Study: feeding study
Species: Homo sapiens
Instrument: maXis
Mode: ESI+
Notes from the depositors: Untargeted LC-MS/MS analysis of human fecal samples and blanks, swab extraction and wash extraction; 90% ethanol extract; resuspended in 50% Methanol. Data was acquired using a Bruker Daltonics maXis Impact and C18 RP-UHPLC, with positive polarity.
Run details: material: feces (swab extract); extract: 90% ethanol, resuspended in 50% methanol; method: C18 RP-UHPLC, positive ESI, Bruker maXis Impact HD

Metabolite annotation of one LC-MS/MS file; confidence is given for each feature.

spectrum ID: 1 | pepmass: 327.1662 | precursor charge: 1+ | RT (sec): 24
mz 86.098 rel 33
mz 95.061 rel 380 assignment C5H7N2+
mz 107.061 rel 59 assignment C6H7N2+
mz 109.063 rel 43
mz 110.073 rel 95
mz 122.071 rel 124 assignment C6H8N3+
mz 123.081 rel 30
mz 124.087 rel 999 assignment C6H10N3+
mz 125.089 rel 52
mz 150.065 rel 39
mz 160.079 rel 30
mz 166.050 rel 35
mz 168.077 rel 762 assignment C7H10N3O2+
mz 169.080 rel 36
mz 170.082 rel 25
mz 171.115 rel 25
mz 214.083 rel 65 assignment C8H12N3O4+
mz 281.158 rel 62 assignment C13H21N4O3+ loss of CH2O2
//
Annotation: Ion C14H23N4O5+, likely [M+H]+ of C14H22N4O5; structure open. Likely class: Carboxylic acids and derivatives.
Structure candidates for C14H22N4O5 [M+H]+, most likely first: CC(C)CC(NC(=O)C(Cc1cnc[nH]1)NCC(=O)O)C(=O)O (0.12) | CCC(C)C(NC(=O)C(Cc1cnc[nH]1)NCC(=O)O)C(=O)O (in silico) (0.05) | CC(C)CC(NC(=O)CNC(Cc1cnc[nH]1)C(=O)O)C(=O)O (in silico) (0.03) | not listed (0.80)

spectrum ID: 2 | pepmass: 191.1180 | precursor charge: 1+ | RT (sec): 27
mz 85.065 rel 53 assignment C5H9O+
mz 91.055 rel 35
mz 103.054 rel 32
mz 107.049 rel 38
mz 115.054 rel 247 assignment C9H7+ loss of C2H8N2O
mz 116.056 rel 43
mz 117.058 rel 112
mz 130.064 rel 49 assignment C9H8N+ loss of C2H7NO
mz 131.048 rel 41 assignment C9H7O+ loss of C2H8N2
mz 131.074 rel 30
mz 132.081 rel 182 assignment C9H10N+ loss of C2H5NO
mz 133.055 rel 96
mz 142.067 rel 85 assignment C10H8N+ loss of CH7NO
mz 143.072 rel 75
mz 148.075 rel 103 assignment C9H10NO+ loss of C2H5N
mz 159.067 rel 131
mz 160.076 rel 999 assignment C10H10NO+ loss of CH5N
mz 161.078 rel 86
//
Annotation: Ion C11H15N2O+, likely [M+H]+ of C11H14N2O; structure open. Likely class: Indoles and derivatives.
Structure candidates for C11H14N2O [M+H]+, most likely first: N-Methylserotonin, CNCCc1c[nH]c2ccc(O)cc12 (0.41) | Norpsilocin, CNCCc1c[nH]c2cccc(O)c12 (0.08) | not listed (0.51)

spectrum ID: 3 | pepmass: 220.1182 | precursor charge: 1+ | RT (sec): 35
mz 67.055 rel 55 assignment C5H7+
mz 70.029 rel 94 assignment C3H4NO+
mz 72.044 rel 91 assignment C3H6NO+
mz 74.026 rel 63
mz 85.065 rel 97 assignment C5H9O+
mz 86.097 rel 53 assignment C5H12N+
mz 90.055 rel 367 assignment C3H8NO2+
mz 95.050 rel 218 assignment C6H7O+
mz 96.082 rel 141 assignment C6H10N+
mz 98.024 rel 470 assignment C4H4NO2+
mz 112.075 rel 42 assignment C6H10NO+
mz 113.061 rel 134 assignment C6H9O2+
mz 124.076 rel 999 assignment C7H10NO+ loss of C2H8O4
mz 125.079 rel 61
mz 142.086 rel 333 assignment C7H12NO2+ loss of C2H6O3
mz 184.098 rel 252 assignment C9H14NO3+ loss of 2 H2O
mz 202.107 rel 156 assignment C9H16NO4+ loss of H2O
mz 220.121 rel 47
//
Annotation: [M+H]+ of C9H17NO5: pantothenic acid, CC(C)(CO)C(O)C(=O)NCCC(=O)O. Likely class: Organooxygen compounds.
Structure candidates for C9H17NO5 [M+H]+, most likely first: pantothenic acid, CC(C)(CO)C(O)C(=O)NCCC(=O)O (0.94) | not listed (0.06)

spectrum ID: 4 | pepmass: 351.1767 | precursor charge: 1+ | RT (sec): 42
mz 84.045 rel 123 assignment C4H6NO+
mz 86.095 rel 137 assignment C5H12N+
mz 108.045 rel 394 assignment C6H6NO+
mz 132.100 rel 161 assignment C6H14NO2+
mz 136.040 rel 93 assignment C7H6NO2+
mz 156.064 rel 103 assignment C7H10NO3+
mz 181.082 rel 95 assignment C5H13N2O5+
mz 189.124 rel 95 assignment C8H17N2O3+
mz 192.087 rel 113 assignment C7H14NO5+
mz 221.128 rel 734 assignment C12H17N2O2+
mz 222.131 rel 147
mz 267.133 rel 999 assignment C13H19N2O4+ loss of CH8O4
mz 268.140 rel 104 assignment C10H22NO7+ loss of C4H5NO
mz 269.153 rel 84
mz 291.155 rel 103 assignment C12H23N2O6+ loss of C2H4O2
mz 293.137 rel 190 assignment C11H21N2O7+ loss of C3H6O
mz 315.155 rel 101 assignment C14H23N2O6+ loss of 2 H2O
mz 349.193 rel 103
//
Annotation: Ion C14H27N2O8+, likely [M+H]+ of C14H26N2O8; structure open. Likely class: Carboxylic acids and derivatives.
Structure candidates for C14H26N2O8 [M+H]+, most likely first: CC(C)CC(NC(=O)CNCC(=O)C(O)C(O)C(O)CO)C(=O)O (in silico) (0.08) | CCC(C)C(NC(=O)CNCC(=O)C(O)C(O)C(O)CO)C(=O)O (in silico) (0.06) | not listed (0.86)

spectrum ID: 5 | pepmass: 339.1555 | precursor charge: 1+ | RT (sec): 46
mz 84.082 rel 290 assignment C5H10N+
mz 88.042 rel 28
mz 129.068 rel 26
mz 130.087 rel 999 assignment C6H12NO2+
mz 131.088 rel 56
mz 132.067 rel 40
mz 136.076 rel 98 assignment C8H10NO+
mz 148.076 rel 110 assignment C9H10NO+
mz 165.053 rel 38
mz 166.092 rel 33
mz 191.069 rel 26
mz 194.083 rel 83 assignment C10H12NO3+
mz 203.102 rel 40
mz 231.132 rel 27
mz 261.145 rel 30
mz 291.132 rel 36
mz 337.161 rel 30
mz 337.198 rel 30
//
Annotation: Ion C16H23N2O6+, likely [M+H]+ of C16H22N2O6; structure open. Likely class: Carboxylic acids and derivatives.
